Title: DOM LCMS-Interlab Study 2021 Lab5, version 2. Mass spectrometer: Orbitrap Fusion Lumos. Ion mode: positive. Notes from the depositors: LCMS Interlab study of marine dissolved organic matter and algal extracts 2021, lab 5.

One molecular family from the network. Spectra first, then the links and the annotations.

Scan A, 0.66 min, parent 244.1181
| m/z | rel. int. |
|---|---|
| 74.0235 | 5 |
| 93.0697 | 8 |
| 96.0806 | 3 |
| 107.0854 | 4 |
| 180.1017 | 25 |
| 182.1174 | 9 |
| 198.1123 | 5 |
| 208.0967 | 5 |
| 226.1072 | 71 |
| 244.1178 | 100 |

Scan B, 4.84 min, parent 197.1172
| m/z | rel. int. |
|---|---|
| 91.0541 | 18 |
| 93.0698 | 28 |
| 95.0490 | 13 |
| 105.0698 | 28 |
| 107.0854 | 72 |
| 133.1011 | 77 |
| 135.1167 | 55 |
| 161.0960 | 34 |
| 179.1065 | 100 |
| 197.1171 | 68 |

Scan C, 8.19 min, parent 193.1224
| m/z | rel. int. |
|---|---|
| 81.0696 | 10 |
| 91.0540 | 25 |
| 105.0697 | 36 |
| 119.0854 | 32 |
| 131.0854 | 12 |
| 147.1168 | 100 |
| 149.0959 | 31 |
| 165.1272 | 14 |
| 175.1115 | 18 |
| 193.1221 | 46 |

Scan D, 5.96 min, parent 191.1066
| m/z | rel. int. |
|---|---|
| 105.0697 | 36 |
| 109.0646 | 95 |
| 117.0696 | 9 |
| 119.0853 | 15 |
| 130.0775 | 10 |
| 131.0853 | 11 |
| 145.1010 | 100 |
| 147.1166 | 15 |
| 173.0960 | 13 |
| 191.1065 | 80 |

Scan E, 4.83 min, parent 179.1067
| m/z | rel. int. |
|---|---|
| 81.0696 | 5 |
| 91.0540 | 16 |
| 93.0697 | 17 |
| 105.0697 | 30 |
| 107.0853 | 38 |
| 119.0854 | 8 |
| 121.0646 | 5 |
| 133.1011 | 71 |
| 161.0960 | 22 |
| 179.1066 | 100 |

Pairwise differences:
E to B: +18.0105, +H2O
B to A: +47.0009, +HNO2
E to C: +14.0157, +CH2
E to D: +11.9999, +C

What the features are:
B: Loliolide, C11H16O3, [M+H]+, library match (level 2). SMILES CC1(C)CC(O)CC2(C)OC(=O)C=C12
E: Ion formula C11H15O2+; adduct and structure open.
A: Ion C11H18NO5+, likely [M+H]+ of C11H17NO5; structure open.
C: Ion formula C12H17O2+; adduct and structure open.
D: Ion formula C12H15O2+; adduct and structure open.
